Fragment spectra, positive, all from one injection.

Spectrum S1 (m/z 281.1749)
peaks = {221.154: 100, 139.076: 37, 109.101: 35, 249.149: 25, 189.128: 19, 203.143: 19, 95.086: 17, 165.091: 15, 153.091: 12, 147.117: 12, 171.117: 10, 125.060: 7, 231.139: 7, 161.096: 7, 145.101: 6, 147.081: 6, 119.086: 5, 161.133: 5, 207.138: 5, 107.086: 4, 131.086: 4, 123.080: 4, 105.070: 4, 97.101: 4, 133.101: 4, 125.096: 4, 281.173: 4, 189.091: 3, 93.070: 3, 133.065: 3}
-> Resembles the [M+H-2H2O]+ spectrum of Canangalia H (COC(=O)C=C(C)CCC1C(C)(O)CCC(O)C1(C)C, m/z 249.1849); the precursor differs by +O2. That gives C16H25O4+. The link is tentative. Elutes at 9.0 min.
Peak assignments: m/z 93.070 C7H9+; m/z 95.086 C7H11+; m/z 105.070 C8H9+; m/z 107.086 C8H11+; m/z 109.101 C8H13+; m/z 119.086 C9H11+; m/z 123.080 C8H11O+; m/z 125.060 C7H9O2+; m/z 133.065 C9H9O+; m/z 133.101 C10H13+; m/z 139.076 C8H11O2+; m/z 145.101 C11H13+; m/z 147.081 C10H11O+; m/z 147.117 C11H15+; m/z 153.091 C9H13O2+; m/z 161.096 C11H13O+; m/z 161.133 C12H17+; m/z 165.091 C10H13O2+; m/z 207.138 C13H19O2+ (C3H6O2 lost); m/z 221.154 C14H21O2+ (C2H4O2 lost); m/z 231.139 C15H19O2+ (CH6O2 lost); m/z 249.149 C15H21O3+ (CH4O lost); m/z 281.173 precursor

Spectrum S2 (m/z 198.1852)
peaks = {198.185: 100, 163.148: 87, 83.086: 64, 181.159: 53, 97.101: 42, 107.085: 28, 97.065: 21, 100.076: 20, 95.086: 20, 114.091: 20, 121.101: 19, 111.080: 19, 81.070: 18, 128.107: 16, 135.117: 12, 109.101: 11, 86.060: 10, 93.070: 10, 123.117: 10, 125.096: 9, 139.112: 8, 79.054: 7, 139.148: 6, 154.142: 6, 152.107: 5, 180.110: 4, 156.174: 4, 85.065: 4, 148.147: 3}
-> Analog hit: 3-hydroxylauric acid | CCCCCCCCCC(O)CC(=O)O | [M+H-H2O]+ | delta -0.9840 | +HN -O. That gives C12H24NO+. Reads as O replaced by NH (such as acid to amide). Elutes at 9.0 min.
Peak assignments: m/z 79.054 C6H7+; m/z 81.070 C6H9+; m/z 83.086 C6H11+; m/z 85.065 C5H9O+; m/z 86.060 C4H8NO+; m/z 93.070 C7H9+; m/z 95.086 C7H11+; m/z 97.065 C6H9O+; m/z 97.101 C7H13+; m/z 100.076 C5H10NO+ (C7H14 lost); m/z 107.085 C8H11+ (C4H13NO lost); m/z 109.101 C8H13+ (C4H11NO lost); m/z 111.080 C7H11O+ (C5H13N lost); m/z 114.091 C6H12NO+ (C6H12 lost); m/z 121.101 C9H13+ (C3H11NO lost); m/z 123.117 C9H15+ (C3H9NO lost); m/z 125.096 C8H13O+ (C4H11N lost); m/z 128.107 C7H14NO+ (C5H10 lost); m/z 135.117 C10H15+ (C2H9NO lost); m/z 139.112 C9H15O+ (C3H9N lost); m/z 139.148 C10H19+ (C2H5NO lost); m/z 163.148 C12H19+ (H2O + NH3 lost); m/z 181.159 C12H21O+ (NH3 lost); m/z 198.185 precursor

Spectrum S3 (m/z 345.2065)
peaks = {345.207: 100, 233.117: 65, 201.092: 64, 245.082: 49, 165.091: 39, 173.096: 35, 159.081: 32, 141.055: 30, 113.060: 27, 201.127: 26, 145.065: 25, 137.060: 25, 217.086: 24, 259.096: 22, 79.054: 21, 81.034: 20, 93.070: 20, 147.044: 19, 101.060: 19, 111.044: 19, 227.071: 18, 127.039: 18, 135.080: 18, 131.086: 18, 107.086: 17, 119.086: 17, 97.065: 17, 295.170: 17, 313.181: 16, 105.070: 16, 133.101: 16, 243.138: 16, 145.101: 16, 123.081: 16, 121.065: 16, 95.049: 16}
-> The ion is C21H29O4+. Estimated probability 1.00. Elutes at 9.1 min.
Peak assignments: m/z 79.054 C6H7+; m/z 81.034 C5H5O+; m/z 93.070 C7H9+; m/z 95.049 C6H7O+; m/z 97.065 C6H9O+; m/z 101.060 C5H9O2+; m/z 105.070 C8H9+; m/z 107.086 C8H11+; m/z 111.044 C6H7O2+; m/z 113.060 C6H9O2+; m/z 119.086 C9H11+; m/z 121.065 C8H9O+; m/z 123.081 C8H11O+; m/z 127.039 C6H7O3+; m/z 131.086 C10H11+; m/z 133.101 C10H13+; m/z 135.080 C9H11O+; m/z 137.060 C8H9O2+; m/z 141.055 C7H9O3+; m/z 145.065 C10H9O+; m/z 145.101 C11H13+; m/z 147.044 C9H7O2+; m/z 159.081 C11H11O+; m/z 165.091 C10H13O2+; m/z 173.096 C12H13O+; m/z 201.092 C13H13O2+; m/z 201.127 C14H17O+; m/z 217.086 C13H13O3+; m/z 233.117 C14H17O3+; m/z 243.138 C16H19O2+; m/z 245.082 C14H13O4+; m/z 259.096 C15H15O4+ (C6H14 lost); m/z 295.170 C20H23O2+ (CH6O2 lost); m/z 313.181 C20H25O3+ (CH4O lost); m/z 345.207 precursor

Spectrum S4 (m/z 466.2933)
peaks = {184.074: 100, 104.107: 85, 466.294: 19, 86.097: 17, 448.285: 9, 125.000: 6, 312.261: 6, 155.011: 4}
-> lysophosphatidylcholine; LPC 14:1; C22H44NO7P; [M+H]+. Elutes at 9.0 min.
Peak assignments: m/z 86.097 C5H12N+; m/z 104.107 C5H14NO+; m/z 125.000 C2H6O4P+; m/z 184.074 C5H15NO4P+; m/z 466.294 precursor

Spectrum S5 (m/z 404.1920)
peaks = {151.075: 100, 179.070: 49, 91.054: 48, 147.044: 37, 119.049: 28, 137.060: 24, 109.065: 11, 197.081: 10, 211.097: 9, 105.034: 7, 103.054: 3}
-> C18H30NO9+; most likely C18H26O9 as [M+NH4]+. No structure assigned. Estimated probability 0.88. Elutes at 8.8 min.
Peak assignments: m/z 91.054 C7H7+; m/z 105.034 C7H5O+; m/z 109.065 C7H9O+; m/z 119.049 C8H7O+; m/z 137.060 C8H9O2+; m/z 147.044 C9H7O2+; m/z 151.075 C9H11O2+; m/z 179.070 C10H11O3+; m/z 197.081 C10H13O4+; m/z 211.097 C11H15O4+

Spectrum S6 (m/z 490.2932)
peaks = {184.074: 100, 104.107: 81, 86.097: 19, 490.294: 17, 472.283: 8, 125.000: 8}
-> [M+H]+ of LPC 16:3, C24H44NO7P (rule-based lipid annotation). Elutes at 9.0 min.
Peak assignments: m/z 86.097 C5H12N+; m/z 104.107 C5H14NO+; m/z 125.000 C2H6O4P+; m/z 184.074 C5H15NO4P+; m/z 472.283 C24H43NO6P+ (H2O lost); m/z 490.294 precursor

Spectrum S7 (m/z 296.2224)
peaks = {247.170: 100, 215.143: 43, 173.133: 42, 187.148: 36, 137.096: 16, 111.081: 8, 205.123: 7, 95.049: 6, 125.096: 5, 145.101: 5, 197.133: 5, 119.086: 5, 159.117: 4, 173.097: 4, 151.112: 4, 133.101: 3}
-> C17H30NO3+; most likely C17H26O3 as [M+NH4]+. No structure assigned. Estimated probability 0.98. Elutes at 8.7 min.
Peak assignments: m/z 95.049 C6H7O+; m/z 111.081 C7H11O+; m/z 119.086 C9H11+; m/z 125.096 C8H13O+; m/z 137.096 C9H13O+; m/z 145.101 C11H13+; m/z 159.117 C12H15+; m/z 187.148 C14H19+; m/z 197.133 C15H17+ (C2H13NO3 lost); m/z 215.143 C15H19O+ (C2H11NO2 lost); m/z 247.170 C16H23O2+ (CH7NO lost)

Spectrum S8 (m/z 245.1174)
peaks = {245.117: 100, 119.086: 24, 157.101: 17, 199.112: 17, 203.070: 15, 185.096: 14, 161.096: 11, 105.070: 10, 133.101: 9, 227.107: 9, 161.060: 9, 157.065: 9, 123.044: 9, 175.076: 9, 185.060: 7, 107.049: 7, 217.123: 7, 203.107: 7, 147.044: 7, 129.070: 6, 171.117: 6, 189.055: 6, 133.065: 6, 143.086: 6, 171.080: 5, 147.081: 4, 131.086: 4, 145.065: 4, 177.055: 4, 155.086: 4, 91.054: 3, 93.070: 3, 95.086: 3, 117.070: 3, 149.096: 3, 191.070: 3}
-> The ion is C15H17O3+. Estimated probability 1.00. Elutes at 8.8 min.
Peak assignments: m/z 91.054 C7H7+; m/z 93.070 C7H9+; m/z 95.086 C7H11+; m/z 105.070 C8H9+; m/z 107.049 C7H7O+; m/z 117.070 C9H9+; m/z 119.086 C9H11+; m/z 123.044 C7H7O2+; m/z 129.070 C10H9+; m/z 131.086 C10H11+; m/z 133.065 C9H9O+; m/z 133.101 C10H13+; m/z 143.086 C11H11+; m/z 145.065 C10H9O+; m/z 147.044 C9H7O2+ (C6H10O lost); m/z 147.081 C10H11O+ (C5H6O2 lost); m/z 149.096 C10H13O+ (C5H4O2 lost); m/z 155.086 C12H11+ (C3H6O3 lost); m/z 157.065 C11H9O+ (C4H8O2 lost); m/z 157.101 C12H13+ (C3H4O3 lost); m/z 161.060 C10H9O2+ (C5H8O lost); m/z 161.096 C11H13O+ (C4H4O2 lost); m/z 171.080 C12H11O+ (C3H6O2 lost); m/z 171.117 C13H15+ (C2H2O3 lost); m/z 175.076 C11H11O2+ (C4H6O lost); m/z 177.055 C10H9O3+ (C5H8 lost); m/z 185.060 C12H9O2+ (C3H8O lost); m/z 185.096 C13H13O+ (C2H4O2 lost); m/z 189.055 C11H9O3+ (C4H8 lost); m/z 191.070 C11H11O3+ (C4H6 lost); m/z 199.112 C14H15O+ (CH2O2 lost); m/z 203.070 C12H11O3+ (C3H6 lost); m/z 203.107 C13H15O2+ (C2H2O lost); m/z 217.123 C14H17O2+ (CO lost); m/z 227.107 C15H15O2+ (H2O lost); m/z 245.117 precursor

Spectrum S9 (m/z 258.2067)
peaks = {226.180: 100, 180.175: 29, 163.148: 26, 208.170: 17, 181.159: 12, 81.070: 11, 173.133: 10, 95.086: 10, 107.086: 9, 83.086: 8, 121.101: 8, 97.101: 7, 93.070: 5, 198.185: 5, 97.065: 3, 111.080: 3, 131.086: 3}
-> The ion is C14H28NO3+. Likely class: Fatty Acyls. Estimated probability 1.00. Elutes at 8.9 min.
Peak assignments: m/z 81.070 C6H9+; m/z 83.086 C6H11+; m/z 93.070 C7H9+; m/z 95.086 C7H11+; m/z 97.101 C7H13+; m/z 107.086 C8H11+; m/z 121.101 C9H13+; m/z 163.148 C12H19+ (C2H9NO3 lost); m/z 173.133 C13H17+ (CH11NO3 lost); m/z 180.175 C12H22N+ (C2H6O3 lost); m/z 181.159 C12H21O+ (C2H7NO2 lost); m/z 198.185 C12H24NO+ (C2H4O2 lost); m/z 208.170 C13H22NO+ (CH6O2 lost); m/z 226.180 C13H24NO2+ (CH4O lost)

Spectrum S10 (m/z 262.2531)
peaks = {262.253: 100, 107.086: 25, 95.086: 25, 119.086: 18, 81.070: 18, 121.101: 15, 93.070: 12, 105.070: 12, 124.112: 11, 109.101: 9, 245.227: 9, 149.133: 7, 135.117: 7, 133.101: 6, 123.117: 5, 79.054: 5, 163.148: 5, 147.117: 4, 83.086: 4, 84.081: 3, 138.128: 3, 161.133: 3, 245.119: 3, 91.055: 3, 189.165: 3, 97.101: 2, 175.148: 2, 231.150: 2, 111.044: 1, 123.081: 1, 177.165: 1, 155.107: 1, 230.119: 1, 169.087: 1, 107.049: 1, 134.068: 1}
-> The ion is C18H32N+. Estimated probability 1.00. Elutes at 8.8 min.
Peak assignments: m/z 79.054 C6H7+; m/z 81.070 C6H9+; m/z 83.086 C6H11+; m/z 84.081 C5H10N+; m/z 91.055 C7H7+; m/z 93.070 C7H9+; m/z 95.086 C7H11+; m/z 97.101 C7H13+; m/z 105.070 C8H9+; m/z 107.086 C8H11+; m/z 109.101 C8H13+; m/z 119.086 C9H11+; m/z 121.101 C9H13+; m/z 123.117 C9H15+; m/z 124.112 C8H14N+; m/z 133.101 C10H13+; m/z 135.117 C10H15+; m/z 138.128 C9H16N+; m/z 147.117 C11H15+; m/z 149.133 C11H17+; m/z 161.133 C12H17+; m/z 163.148 C12H19+ (C6H13N lost); m/z 175.148 C13H19+ (C5H13N lost); m/z 189.165 C14H21+ (C4H11N lost); m/z 245.227 C18H29+ (NH3 lost); m/z 262.253 precursor

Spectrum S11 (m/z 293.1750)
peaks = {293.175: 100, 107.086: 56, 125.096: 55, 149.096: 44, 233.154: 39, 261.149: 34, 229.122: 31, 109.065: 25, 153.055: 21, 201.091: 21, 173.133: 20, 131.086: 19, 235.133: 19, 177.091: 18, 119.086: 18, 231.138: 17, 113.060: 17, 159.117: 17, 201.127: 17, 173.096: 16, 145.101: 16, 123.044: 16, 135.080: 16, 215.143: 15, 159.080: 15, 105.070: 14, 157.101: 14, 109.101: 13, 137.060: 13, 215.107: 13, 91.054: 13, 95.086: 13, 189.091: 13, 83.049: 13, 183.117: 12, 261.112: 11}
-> The ion is C17H25O4+. Estimated probability 1.00. Elutes at 9.1 min.
Peak assignments: m/z 83.049 C5H7O+; m/z 91.054 C7H7+; m/z 95.086 C7H11+; m/z 105.070 C8H9+; m/z 107.086 C8H11+; m/z 109.065 C7H9O+; m/z 109.101 C8H13+; m/z 113.060 C6H9O2+; m/z 119.086 C9H11+; m/z 123.044 C7H7O2+; m/z 125.096 C8H13O+; m/z 131.086 C10H11+; m/z 135.080 C9H11O+; m/z 137.060 C8H9O2+; m/z 145.101 C11H13+; m/z 149.096 C10H13O+; m/z 153.055 C8H9O3+; m/z 157.101 C12H13+; m/z 159.080 C11H11O+; m/z 159.117 C12H15+; m/z 173.096 C12H13O+; m/z 173.133 C13H17+; m/z 177.091 C11H13O2+; m/z 183.117 C14H15+; m/z 189.091 C12H13O2+; m/z 201.127 C14H17O+ (C3H8O3 lost); m/z 215.107 C14H15O2+ (C3H10O2 lost); m/z 215.143 C15H19O+ (C2H6O3 lost); m/z 229.122 C15H17O2+ (C2H8O2 lost); m/z 231.138 C15H19O2+ (C2H6O2 lost); m/z 233.154 C15H21O2+ (C2H4O2 lost); m/z 235.133 C14H19O3+ (C3H6O lost); m/z 261.149 C16H21O3+ (CH4O lost); m/z 293.175 precursor

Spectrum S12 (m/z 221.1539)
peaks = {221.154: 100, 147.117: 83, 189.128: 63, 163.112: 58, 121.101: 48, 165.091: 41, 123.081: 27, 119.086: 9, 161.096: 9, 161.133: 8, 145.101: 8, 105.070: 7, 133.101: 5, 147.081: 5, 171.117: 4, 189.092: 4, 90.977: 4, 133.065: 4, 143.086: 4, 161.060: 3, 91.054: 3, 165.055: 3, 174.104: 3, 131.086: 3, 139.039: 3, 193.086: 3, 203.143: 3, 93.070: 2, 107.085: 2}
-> The ion is C14H21O2+. Estimated probability 1.00. Elutes at 8.9 min.
Peak assignments: m/z 91.054 C7H7+; m/z 105.070 C8H9+; m/z 119.086 C9H11+; m/z 121.101 C9H13+; m/z 123.081 C8H11O+ (C6H10O lost); m/z 133.065 C9H9O+ (C5H12O lost); m/z 133.101 C10H13+ (C4H8O2 lost); m/z 143.086 C11H11+ (C3H10O2 lost); m/z 145.101 C11H13+ (C3H8O2 lost); m/z 147.081 C10H11O+ (C4H10O lost); m/z 147.117 C11H15+ (C3H6O2 lost); m/z 161.096 C11H13O+ (C3H8O lost); m/z 161.133 C12H17+ (C2H4O2 lost); m/z 163.112 C11H15O+ (C3H6O lost); m/z 165.091 C10H13O2+ (C4H8 lost); m/z 171.117 C13H15+ (CH6O2 lost); m/z 189.128 C13H17O+ (CH4O lost); m/z 221.154 precursor

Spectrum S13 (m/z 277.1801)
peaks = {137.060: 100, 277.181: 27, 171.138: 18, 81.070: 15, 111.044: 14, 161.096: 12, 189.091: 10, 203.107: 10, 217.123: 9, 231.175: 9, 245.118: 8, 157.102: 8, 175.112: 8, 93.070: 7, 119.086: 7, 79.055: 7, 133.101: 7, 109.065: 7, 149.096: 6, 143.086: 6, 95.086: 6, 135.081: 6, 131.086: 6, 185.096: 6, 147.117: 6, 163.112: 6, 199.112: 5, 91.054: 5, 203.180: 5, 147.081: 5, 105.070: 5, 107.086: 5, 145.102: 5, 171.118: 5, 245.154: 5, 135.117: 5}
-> The ion is C17H25O3+. Estimated probability 1.00. Elutes at 8.7 min.
Peak assignments: m/z 79.055 C6H7+; m/z 81.070 C6H9+; m/z 91.054 C7H7+; m/z 93.070 C7H9+; m/z 95.086 C7H11+; m/z 105.070 C8H9+; m/z 107.086 C8H11+; m/z 109.065 C7H9O+; m/z 111.044 C6H7O2+; m/z 119.086 C9H11+; m/z 131.086 C10H11+; m/z 133.101 C10H13+; m/z 135.081 C9H11O+; m/z 135.117 C10H15+; m/z 137.060 C8H9O2+; m/z 143.086 C11H11+; m/z 145.102 C11H13+; m/z 147.081 C10H11O+; m/z 147.117 C11H15+; m/z 149.096 C10H13O+; m/z 157.102 C12H13+; m/z 161.096 C11H13O+; m/z 163.112 C11H15O+; m/z 171.118 C13H15+; m/z 171.138 C10H19O2+; m/z 175.112 C12H15O+; m/z 189.091 C12H13O2+ (C5H12O lost); m/z 199.112 C14H15O+ (C3H10O2 lost); m/z 203.107 C13H15O2+ (C4H10O lost); m/z 203.180 C15H23+ (C2H2O3 lost); m/z 217.123 C14H17O2+ (C3H8O lost); m/z 231.175 C16H23O+ (CH2O2 lost); m/z 245.154 C16H21O2+ (CH4O lost); m/z 277.181 precursor

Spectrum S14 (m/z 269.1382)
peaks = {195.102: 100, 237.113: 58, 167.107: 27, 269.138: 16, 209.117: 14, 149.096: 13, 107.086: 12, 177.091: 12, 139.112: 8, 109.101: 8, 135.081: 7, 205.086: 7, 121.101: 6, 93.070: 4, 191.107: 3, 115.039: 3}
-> C14H21O5+; most likely C14H20O5 as [M+H]+. No structure assigned. Estimated probability 0.97. Elutes at 9.0 min.
Peak assignments: m/z 107.086 C8H11+; m/z 109.101 C8H13+; m/z 121.101 C9H13+; m/z 135.081 C9H11O+; m/z 139.112 C9H15O+; m/z 149.096 C10H13O+; m/z 167.107 C10H15O2+; m/z 177.091 C11H13O2+ (C3H8O3 lost); m/z 195.102 C11H15O3+ (C3H6O2 lost); m/z 205.086 C12H13O3+ (C2H8O2 lost); m/z 209.117 C12H17O3+ (C2H4O2 lost); m/z 237.113 C13H17O4+ (CH4O lost); m/z 269.138 precursor

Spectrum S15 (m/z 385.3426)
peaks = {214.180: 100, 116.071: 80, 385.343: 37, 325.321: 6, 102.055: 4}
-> C22H45N2O3+; most likely C22H44N2O3 as [M+H]+. No structure assigned. Likely class: Organonitrogen compounds. Estimated probability 0.99. Elutes at 9.0 min.
Peak assignments: m/z 102.055 C4H8NO2+; m/z 116.071 C5H10NO2+; m/z 214.180 C12H24NO2+; m/z 325.321 C20H41N2O+ (C2H4O2 lost); m/z 385.343 precursor

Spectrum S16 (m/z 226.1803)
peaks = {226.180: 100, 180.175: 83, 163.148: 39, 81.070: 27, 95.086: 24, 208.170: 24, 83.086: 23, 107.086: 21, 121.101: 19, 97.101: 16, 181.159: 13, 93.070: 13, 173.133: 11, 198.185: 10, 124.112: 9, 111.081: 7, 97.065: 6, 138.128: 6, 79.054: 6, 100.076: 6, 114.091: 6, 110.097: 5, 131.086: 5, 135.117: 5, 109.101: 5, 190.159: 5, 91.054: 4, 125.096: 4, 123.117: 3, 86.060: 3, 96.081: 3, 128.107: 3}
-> Level 3: related to the [M+H-H2O]+ ion of Brassylic acid, O=C(O)CCCCCCCCCCCC(=O)O, with +HN -O (-0.9840 Da). That gives C13H24NO2+. Reads as O replaced by NH (such as acid to amide). The link is tentative. Elutes at 8.9 min.
Peak assignments: m/z 79.054 C6H7+; m/z 81.070 C6H9+; m/z 83.086 C6H11+; m/z 91.054 C7H7+; m/z 93.070 C7H9+; m/z 95.086 C7H11+; m/z 96.081 C6H10N+; m/z 97.065 C6H9O+; m/z 97.101 C7H13+; m/z 100.076 C5H10NO+; m/z 107.086 C8H11+; m/z 109.101 C8H13+; m/z 110.097 C7H12N+; m/z 111.081 C7H11O+; m/z 114.091 C6H12NO+; m/z 121.101 C9H13+; m/z 123.117 C9H15+; m/z 124.112 C8H14N+; m/z 125.096 C8H13O+; m/z 128.107 C7H14NO+ (C6H10O lost); m/z 131.086 C10H11+ (C3H13NO2 lost); m/z 135.117 C10H15+ (C3H9NO2 lost); m/z 138.128 C9H16N+ (C4H8O2 lost); m/z 163.148 C12H19+ (CH5NO2 lost); m/z 173.133 C13H17+ (2 H2O + NH3 lost); m/z 180.175 C12H22N+ (CH2O2 lost); m/z 181.159 C12H21O+ (CH3NO lost); m/z 190.159 C13H20N+ (2 H2O lost); m/z 208.170 C13H22NO+ (H2O lost); m/z 226.180 precursor

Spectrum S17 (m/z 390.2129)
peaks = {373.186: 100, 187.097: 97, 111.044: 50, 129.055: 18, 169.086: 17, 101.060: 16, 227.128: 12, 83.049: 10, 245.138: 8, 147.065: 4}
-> The ion is C18H32NO8+. Likely class: Carboxylic acids and derivatives. Estimated probability 1.00. Elutes at 8.9 min.
Peak assignments: m/z 83.049 C5H7O+; m/z 101.060 C5H9O2+; m/z 111.044 C6H7O2+; m/z 129.055 C6H9O3+; m/z 147.065 C6H11O4+; m/z 169.086 C9H13O3+; m/z 187.097 C9H15O4+; m/z 227.128 C12H19O4+; m/z 245.138 C12H21O5+; m/z 373.186 C18H29O8+ (NH3 lost)

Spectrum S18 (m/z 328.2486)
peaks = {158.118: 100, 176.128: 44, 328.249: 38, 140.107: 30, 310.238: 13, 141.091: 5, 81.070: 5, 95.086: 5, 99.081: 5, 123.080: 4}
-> C18H33NO4, [M+H]+: CC(C)CC1NC(=O)CCCCCCCC(C)OC(=O)CC1O or an isomer (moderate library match). Elutes at 8.8 min.
Peak assignments: m/z 123.080 C8H11O+; m/z 140.107 C8H14NO+; m/z 158.118 C8H16NO2+; m/z 176.128 C8H18NO3+; m/z 310.238 C18H32NO3+ (H2O lost); m/z 328.249 precursor

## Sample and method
Source given for the study: Ocean Environmental Samples
Mass spectrometer: Q Exactive
Sample metadata: method: Q Exactive
Study: 220420 EcoHABMBARI0421 EnvMetabOrbi
Accession: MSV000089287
